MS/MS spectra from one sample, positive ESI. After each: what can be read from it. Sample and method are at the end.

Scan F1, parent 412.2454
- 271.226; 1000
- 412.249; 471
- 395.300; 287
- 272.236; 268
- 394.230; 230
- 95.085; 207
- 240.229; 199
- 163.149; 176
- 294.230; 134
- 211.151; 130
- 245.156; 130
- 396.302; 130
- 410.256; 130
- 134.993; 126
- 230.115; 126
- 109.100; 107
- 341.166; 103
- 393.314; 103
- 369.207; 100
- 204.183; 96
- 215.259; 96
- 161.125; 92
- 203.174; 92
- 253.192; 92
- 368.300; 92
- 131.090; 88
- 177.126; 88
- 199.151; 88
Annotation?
Level 3: LPE 13:0 | C18H38NO7P | [M+H]+. The spectrum gives chain length, not branching or attachment site. Observed at 362 s.
Annotated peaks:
  95.085 C7H11+
  109.100 C8H13+
  177.126 C12H17O+
  230.115 C7H21NO5P+
  253.192 C12H30O3P+
  271.226 C16H31O3+

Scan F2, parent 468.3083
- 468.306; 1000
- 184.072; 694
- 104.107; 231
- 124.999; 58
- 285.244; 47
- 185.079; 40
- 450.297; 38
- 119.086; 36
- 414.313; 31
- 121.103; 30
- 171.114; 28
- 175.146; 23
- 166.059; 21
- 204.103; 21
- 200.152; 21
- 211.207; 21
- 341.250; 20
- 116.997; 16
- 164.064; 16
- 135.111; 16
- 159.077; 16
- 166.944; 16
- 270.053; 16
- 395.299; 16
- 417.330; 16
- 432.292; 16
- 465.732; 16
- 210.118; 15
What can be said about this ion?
Lipid: LPC 14:0 (C22H46NO7P, [M+H]+). Observed at 399 s.
Annotated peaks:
  104.107 C5H14NO+
  119.086 C9H11+
  124.999 C2H6O4P+
  184.072 C5H15NO4P+
  450.297 C22H45NO6P+ loss of H2O
  468.306 precursor

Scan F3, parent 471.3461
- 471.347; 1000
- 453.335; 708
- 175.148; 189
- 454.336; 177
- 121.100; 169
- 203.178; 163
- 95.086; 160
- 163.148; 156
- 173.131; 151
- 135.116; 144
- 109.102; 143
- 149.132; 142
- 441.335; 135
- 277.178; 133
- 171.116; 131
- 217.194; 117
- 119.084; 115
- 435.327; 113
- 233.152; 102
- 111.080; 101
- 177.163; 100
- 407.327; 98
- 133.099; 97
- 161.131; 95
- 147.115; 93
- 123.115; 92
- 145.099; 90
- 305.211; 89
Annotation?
Likely formula C30H46O4 ([M+H]+, ion C30H47O4+). Observed at 361 s.
Annotated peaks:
  95.086 C7H11+
  111.080 C7H11O+
  121.100 C9H13+
  135.116 C10H15+
  149.132 C11H17+
  163.148 C12H19+
  171.116 C13H15+
  173.131 C13H17+
  175.148 C13H19+
  177.163 C13H21+
  203.178 C15H23+
  217.194 C16H25+
  233.152 C15H21O2+
  277.178 C17H25O3+
  305.211 C19H29O3+
  441.335 C29H45O3+ loss of CH2O
  453.335 C30H45O3+ loss of H2O
  471.347 precursor

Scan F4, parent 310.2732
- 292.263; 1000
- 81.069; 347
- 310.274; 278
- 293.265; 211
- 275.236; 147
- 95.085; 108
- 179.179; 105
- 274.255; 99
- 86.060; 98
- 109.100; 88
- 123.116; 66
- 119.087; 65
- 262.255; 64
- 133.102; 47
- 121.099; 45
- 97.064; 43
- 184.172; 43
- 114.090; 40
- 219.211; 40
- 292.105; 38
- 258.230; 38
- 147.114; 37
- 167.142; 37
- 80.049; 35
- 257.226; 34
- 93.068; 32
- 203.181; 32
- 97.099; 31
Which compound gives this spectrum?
Ion formula C19H36NO2+; adduct and structure open. Observed at 392 s.
Annotated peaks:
  81.069 C6H9+
  86.060 C4H8NO+
  95.085 C7H11+
  97.064 C6H9O+
  109.100 C8H13+
  114.090 C6H12NO+
  123.116 C9H15+
  133.102 C10H13+
  179.179 C13H23+
  275.236 C19H31O+ loss of H2O + NH3
  292.263 C19H34NO+ loss of H2O
  310.274 precursor

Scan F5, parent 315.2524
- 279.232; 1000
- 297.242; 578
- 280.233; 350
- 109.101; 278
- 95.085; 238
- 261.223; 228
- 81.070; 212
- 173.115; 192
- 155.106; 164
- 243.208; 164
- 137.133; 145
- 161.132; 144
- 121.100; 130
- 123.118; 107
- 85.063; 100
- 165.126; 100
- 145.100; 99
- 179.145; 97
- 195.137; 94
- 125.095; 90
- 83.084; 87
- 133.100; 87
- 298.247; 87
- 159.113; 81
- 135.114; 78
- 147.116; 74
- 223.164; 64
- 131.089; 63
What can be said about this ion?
Ion formula C18H35O4+; adduct and structure open. Observed at 366 s.
Annotated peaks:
  81.070 C6H9+
  95.085 C7H11+
  109.101 C8H13+
  121.100 C9H13+
  125.095 C8H13O+
  133.100 C10H13+
  145.100 C11H13+
  147.116 C11H15+
  155.106 C9H15O2+
  161.132 C12H17+
  173.115 C9H17O3+
  279.232 C18H31O2+ loss of 2 H2O
  297.242 C18H33O3+ loss of H2O

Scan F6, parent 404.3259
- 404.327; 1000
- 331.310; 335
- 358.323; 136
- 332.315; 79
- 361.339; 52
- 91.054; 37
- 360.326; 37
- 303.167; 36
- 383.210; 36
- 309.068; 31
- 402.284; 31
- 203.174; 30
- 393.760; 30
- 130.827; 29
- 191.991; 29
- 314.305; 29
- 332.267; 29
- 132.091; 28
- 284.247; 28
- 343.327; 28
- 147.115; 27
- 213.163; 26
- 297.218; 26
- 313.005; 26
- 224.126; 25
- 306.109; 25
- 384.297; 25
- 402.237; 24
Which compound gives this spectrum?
Unknown. Observed at 383 s.

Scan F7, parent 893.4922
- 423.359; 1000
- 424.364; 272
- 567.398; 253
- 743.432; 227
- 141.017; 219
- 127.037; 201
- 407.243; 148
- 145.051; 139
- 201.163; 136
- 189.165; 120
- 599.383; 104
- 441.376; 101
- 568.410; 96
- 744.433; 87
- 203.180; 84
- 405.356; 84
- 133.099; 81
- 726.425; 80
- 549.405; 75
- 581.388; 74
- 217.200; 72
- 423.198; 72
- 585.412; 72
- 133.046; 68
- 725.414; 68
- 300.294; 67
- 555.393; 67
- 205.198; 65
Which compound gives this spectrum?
Unassigned. Observed at 392 s.

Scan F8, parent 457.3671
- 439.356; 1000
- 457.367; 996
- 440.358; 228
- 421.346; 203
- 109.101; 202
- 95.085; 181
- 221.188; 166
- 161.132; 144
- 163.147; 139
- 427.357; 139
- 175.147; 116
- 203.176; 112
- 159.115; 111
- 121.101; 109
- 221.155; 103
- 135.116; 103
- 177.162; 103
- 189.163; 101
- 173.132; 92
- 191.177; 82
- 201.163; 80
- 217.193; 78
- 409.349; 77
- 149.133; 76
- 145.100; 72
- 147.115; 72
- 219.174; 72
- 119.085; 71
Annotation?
Likely formula C30H48O3 ([M+H]+, ion C30H49O3+). Observed at 361 s.
Annotated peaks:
  95.085 C7H11+
  109.101 C8H13+
  119.085 C9H11+
  121.101 C9H13+
  135.116 C10H15+
  145.100 C11H13+
  149.133 C11H17+
  159.115 C12H15+
  161.132 C12H17+
  163.147 C12H19+
  173.132 C13H17+
  175.147 C13H19+
  189.163 C14H21+
  201.163 C15H21+
  219.174 C15H23O+
  221.188 C15H25O+
  421.346 C30H45O+ loss of 2 H2O
  439.356 C30H47O2+ loss of H2O
  457.367 precursor

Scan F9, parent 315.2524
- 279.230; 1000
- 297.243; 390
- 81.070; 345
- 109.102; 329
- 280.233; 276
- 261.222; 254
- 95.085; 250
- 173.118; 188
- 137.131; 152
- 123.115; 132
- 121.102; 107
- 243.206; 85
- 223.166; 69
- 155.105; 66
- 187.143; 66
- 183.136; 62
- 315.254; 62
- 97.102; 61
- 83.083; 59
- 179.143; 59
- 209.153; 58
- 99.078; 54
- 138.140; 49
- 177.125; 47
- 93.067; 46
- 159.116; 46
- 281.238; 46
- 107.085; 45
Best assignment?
Ion formula C18H35O4+; adduct and structure open. Another ion of the same compound would help confirm this. Observed at 364 s.
Annotated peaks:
  81.070 C6H9+
  95.085 C7H11+
  107.085 C8H11+
  121.102 C9H13+
  123.115 C9H15+
  137.131 C10H17+
  159.116 C12H15+
  279.230 C18H31O2+ loss of 2 H2O
  315.254 precursor

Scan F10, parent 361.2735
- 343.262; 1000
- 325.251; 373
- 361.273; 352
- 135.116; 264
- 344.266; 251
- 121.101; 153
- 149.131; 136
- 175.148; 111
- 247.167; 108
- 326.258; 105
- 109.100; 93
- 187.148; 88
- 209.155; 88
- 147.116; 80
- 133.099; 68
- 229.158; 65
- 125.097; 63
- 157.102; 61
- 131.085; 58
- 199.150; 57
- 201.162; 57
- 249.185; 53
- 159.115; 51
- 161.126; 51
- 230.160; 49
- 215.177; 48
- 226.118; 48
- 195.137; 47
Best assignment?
Ion formula C23H37O3+; adduct and structure open. Observed at 339 s.
Annotated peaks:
  109.100 C8H13+
  121.101 C9H13+
  131.085 C10H11+
  135.116 C10H15+
  147.116 C11H15+
  149.131 C11H17+
  175.148 C13H19+
  187.148 C14H19+
  195.137 C12H19O2+
  201.162 C15H21+
  229.158 C16H21O+
  325.251 C23H33O+ loss of 2 H2O
  326.258 C23H34O+•
  343.262 C23H35O2+ loss of H2O
  361.273 precursor
Ranked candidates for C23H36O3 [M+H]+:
  CC(CC(=O)O)C1CCC2C3CC=C4CC(O)CCC4(C)C3CCC12C: 0.05
  CC12CCC3C(C(=O)CC4CCCCC43C)C1CCC2CCCC(=O)O: 0.04
  CC(CCC(=O)O)C1CCC2C3CC=C4CC(O)CCC4C3CCC12C: 0.04
  other: 0.87

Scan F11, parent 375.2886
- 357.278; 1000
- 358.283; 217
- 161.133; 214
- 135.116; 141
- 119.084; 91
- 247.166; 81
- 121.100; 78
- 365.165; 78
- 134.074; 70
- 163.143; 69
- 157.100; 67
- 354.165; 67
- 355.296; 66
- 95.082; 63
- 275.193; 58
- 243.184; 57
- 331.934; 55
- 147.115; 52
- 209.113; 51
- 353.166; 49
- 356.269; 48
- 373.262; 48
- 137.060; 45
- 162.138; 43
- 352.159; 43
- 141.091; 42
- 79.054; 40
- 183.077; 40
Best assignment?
Ion formula C24H39O3+; adduct and structure open. Observed at 349 s.
Annotated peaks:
  79.054 C6H7+
  119.084 C9H11+
  121.100 C9H13+
  135.116 C10H15+
  137.060 C8H9O2+
  157.100 C12H13+
  357.278 C24H37O2+ loss of H2O

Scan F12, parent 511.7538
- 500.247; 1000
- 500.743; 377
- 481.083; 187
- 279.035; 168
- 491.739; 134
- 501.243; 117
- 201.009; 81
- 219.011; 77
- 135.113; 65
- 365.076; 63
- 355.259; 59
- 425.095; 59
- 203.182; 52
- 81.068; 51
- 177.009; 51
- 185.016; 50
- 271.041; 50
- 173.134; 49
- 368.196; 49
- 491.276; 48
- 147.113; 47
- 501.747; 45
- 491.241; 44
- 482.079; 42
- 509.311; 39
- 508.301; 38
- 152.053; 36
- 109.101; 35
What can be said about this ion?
No confident match or formula. Observed at 344 s.

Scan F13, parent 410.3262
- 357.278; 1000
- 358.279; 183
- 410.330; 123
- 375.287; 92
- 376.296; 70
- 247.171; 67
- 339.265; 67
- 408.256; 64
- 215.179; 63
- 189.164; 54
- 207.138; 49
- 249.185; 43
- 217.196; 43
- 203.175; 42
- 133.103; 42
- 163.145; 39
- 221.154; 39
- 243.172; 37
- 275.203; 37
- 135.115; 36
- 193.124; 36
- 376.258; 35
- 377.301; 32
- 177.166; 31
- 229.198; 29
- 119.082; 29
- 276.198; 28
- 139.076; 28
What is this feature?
Ion formula C24H44NO4+; adduct and structure open. Observed at 402 s.
Annotated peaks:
  189.164 C14H21+
  215.179 C16H23+
  357.278 C24H37O2+ loss of 2 H2O + NH3
  375.287 C24H39O3+ loss of H2O + NH3
Ranked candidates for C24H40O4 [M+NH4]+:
  Deoxycholic acid, CC(CCC(=O)O)C1CCC2C3CCC4CC(O)CCC4(C)C3CC(O)C12C: 0.07
  Hyodeoxycholic acid, CC(CCC(=O)O)C1CCC2C3CC(O)C4CC(O)CCC4(C)C3CCC12C: 0.05
  ChenoDeoxyCholic acid, CC(CCC(=O)O)C1CCC2C3C(O)CC4CC(O)CCC4(C)C3CCC12C: 0.04
  other: 0.84

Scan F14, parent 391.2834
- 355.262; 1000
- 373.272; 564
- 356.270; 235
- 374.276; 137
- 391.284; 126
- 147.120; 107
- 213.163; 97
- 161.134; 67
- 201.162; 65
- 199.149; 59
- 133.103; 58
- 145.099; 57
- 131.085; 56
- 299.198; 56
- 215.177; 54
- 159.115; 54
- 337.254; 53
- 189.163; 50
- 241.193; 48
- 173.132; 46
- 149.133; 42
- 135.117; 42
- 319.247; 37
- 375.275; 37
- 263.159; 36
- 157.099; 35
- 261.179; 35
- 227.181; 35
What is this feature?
Ion formula C24H39O4+; adduct and structure open. Observed at 336 s.
Annotated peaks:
  131.085 C10H11+
  149.133 C11H17+
  173.132 C13H17+
  189.163 C14H21+
  201.162 C15H21+
  213.163 C16H21+
  241.193 C18H25+
  355.262 C24H35O2+ loss of 2 H2O
  356.270 C24H36O2+•
  373.272 C24H37O3+ loss of H2O
  391.284 precursor

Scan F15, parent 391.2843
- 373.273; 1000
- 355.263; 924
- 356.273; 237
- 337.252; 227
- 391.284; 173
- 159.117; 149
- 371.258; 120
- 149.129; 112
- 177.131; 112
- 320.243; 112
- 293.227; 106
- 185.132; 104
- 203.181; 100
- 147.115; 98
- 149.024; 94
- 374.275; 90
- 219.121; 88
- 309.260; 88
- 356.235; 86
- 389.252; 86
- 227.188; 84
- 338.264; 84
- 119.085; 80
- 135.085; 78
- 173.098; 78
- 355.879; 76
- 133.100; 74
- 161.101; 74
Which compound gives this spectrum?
Ion formula C24H39O4+; adduct and structure open. Observed at 368 s.
Annotated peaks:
  119.085 C9H11+
  133.100 C10H13+
  185.132 C14H17+
  337.252 C24H33O+ loss of 3 H2O
  355.263 C24H35O2+ loss of 2 H2O
  373.273 C24H37O3+ loss of H2O
  391.284 precursor

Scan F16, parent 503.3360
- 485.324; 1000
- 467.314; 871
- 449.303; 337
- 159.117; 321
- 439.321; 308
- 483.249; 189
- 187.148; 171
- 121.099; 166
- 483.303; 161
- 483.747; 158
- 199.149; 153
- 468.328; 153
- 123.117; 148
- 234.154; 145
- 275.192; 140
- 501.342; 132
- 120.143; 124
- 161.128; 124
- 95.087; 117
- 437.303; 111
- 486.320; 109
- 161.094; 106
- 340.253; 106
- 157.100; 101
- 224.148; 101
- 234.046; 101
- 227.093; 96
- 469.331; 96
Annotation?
Ion formula C30H47O6+; adduct and structure open. Observed at 345 s.
Annotated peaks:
  157.100 C12H13+
  159.117 C12H15+
  187.148 C14H19+
  437.303 C29H41O3+ loss of CH6O3
  449.303 C30H41O3+ loss of 3 H2O
  467.314 C30H43O4+ loss of 2 H2O
  485.324 C30H45O5+ loss of H2O

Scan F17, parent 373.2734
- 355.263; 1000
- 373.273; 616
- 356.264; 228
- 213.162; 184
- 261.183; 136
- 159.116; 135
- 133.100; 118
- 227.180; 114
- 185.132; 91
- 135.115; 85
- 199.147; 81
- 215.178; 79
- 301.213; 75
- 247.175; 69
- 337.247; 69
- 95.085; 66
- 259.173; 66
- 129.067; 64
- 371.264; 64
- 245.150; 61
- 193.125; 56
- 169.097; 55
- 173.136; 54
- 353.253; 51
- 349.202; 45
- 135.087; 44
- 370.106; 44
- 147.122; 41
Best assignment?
Ion formula C24H37O3+; adduct and structure open. Observed at 386 s.
Annotated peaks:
  95.085 C7H11+
  133.100 C10H13+
  159.116 C12H15+
  185.132 C14H17+
  199.147 C15H19+
  215.178 C16H23+
  261.183 C17H25O2+
  355.263 C24H35O2+ loss of H2O
  373.273 precursor

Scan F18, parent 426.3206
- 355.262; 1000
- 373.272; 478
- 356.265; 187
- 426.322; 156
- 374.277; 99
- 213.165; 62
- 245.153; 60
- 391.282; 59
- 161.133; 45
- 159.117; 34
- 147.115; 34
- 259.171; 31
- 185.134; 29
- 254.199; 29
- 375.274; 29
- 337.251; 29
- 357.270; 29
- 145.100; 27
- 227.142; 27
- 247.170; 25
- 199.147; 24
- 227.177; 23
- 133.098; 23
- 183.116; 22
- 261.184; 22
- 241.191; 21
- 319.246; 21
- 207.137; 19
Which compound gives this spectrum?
Putatively cholic acid (C24H40O5, [M+NH4]+): O=C(O)CCC(C)C1CCC2C3C(O)CC4CC(O)CCC4(C)C3CC(O)C12C. Observed at 336 s.
Annotated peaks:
  145.100 C11H13+
  147.115 C11H15+
  159.117 C12H15+
  183.116 C14H15+
  199.147 C15H19+
  227.142 C16H19O+
  319.246 C17H35O5+
  337.251 C24H33O+ loss of H11NO4
  355.262 C24H35O2+ loss of H9NO3
  373.272 C24H37O3+ loss of 2 H2O + NH3
  391.282 C24H39O4+ loss of H2O + NH3
  426.322 precursor

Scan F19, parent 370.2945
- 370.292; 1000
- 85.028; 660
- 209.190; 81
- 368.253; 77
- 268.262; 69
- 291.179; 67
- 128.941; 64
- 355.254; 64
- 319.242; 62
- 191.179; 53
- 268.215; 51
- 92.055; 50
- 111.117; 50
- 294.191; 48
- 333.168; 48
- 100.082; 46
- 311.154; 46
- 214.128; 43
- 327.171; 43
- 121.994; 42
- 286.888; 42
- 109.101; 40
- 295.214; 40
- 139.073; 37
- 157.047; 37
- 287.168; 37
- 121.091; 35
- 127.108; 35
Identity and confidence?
Ion formula C21H40NO4+; adduct and structure open. Observed at 393 s.
Annotated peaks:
  85.028 C4H5O2+
  109.101 C8H13+
  111.117 C8H15+
  191.179 C14H23+
  209.190 C14H25O+
  268.262 C17H34NO+
  370.292 precursor

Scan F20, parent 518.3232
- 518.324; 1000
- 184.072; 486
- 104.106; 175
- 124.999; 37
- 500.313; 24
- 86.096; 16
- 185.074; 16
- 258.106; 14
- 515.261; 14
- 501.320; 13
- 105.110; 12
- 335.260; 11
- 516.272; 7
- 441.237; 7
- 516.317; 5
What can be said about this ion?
Level 3: LPC 18:3 | C26H48NO7P | [M+H]+. Observed at 407 s.
Annotated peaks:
  104.106 C5H14NO+
  124.999 C2H6O4P+
  184.072 C5H15NO4P+
  500.313 C26H47NO6P+ loss of H2O

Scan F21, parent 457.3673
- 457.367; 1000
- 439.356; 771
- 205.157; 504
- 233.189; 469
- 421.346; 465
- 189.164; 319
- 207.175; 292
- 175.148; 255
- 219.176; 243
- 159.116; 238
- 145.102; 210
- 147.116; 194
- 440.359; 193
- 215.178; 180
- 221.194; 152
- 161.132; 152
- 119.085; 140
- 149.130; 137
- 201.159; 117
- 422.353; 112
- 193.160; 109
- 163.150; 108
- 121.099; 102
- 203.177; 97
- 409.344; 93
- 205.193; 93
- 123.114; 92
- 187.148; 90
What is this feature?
Ion formula C30H49O3+; adduct and structure open. Observed at 384 s.
Annotated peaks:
  119.085 C9H11+
  147.116 C11H15+
  159.116 C12H15+
  161.132 C12H17+
  175.148 C13H19+
  187.148 C14H19+
  189.164 C14H21+
  205.157 C14H21O+
  215.178 C16H23+
  233.189 C16H25O+
  409.344 C29H45O+ loss of CH4O2
  421.346 C30H45O+ loss of 2 H2O
  422.353 C30H46O+•
  439.356 C30H47O2+ loss of H2O
  457.367 precursor

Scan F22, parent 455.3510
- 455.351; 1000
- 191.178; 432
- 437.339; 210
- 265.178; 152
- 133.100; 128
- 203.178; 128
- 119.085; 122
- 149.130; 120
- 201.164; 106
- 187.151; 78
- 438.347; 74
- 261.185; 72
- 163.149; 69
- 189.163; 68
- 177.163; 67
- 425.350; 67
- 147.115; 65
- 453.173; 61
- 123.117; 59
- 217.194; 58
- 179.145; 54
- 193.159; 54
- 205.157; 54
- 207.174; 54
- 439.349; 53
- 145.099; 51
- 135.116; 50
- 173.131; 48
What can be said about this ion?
Ion formula C30H47O3+; adduct and structure open. Observed at 387 s.
Annotated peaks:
  119.085 C9H11+
  133.100 C10H13+
  135.116 C10H15+
  147.115 C11H15+
  177.163 C13H21+
  189.163 C14H21+
  191.178 C14H23+
  203.178 C15H23+
  205.157 C14H21O+
  207.174 C14H23O+
  217.194 C16H25+
  265.178 C16H25O3+
  437.339 C30H45O2+ loss of H2O
  438.347 C30H46O2+•
  455.351 precursor

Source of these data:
Organism or sample type: Mus musculus
Instrument: maXis
Sample: health: autism spectrum disorder model
Project: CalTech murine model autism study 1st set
Keywords: mouse, autism, fecal, brain, placenta, intestine
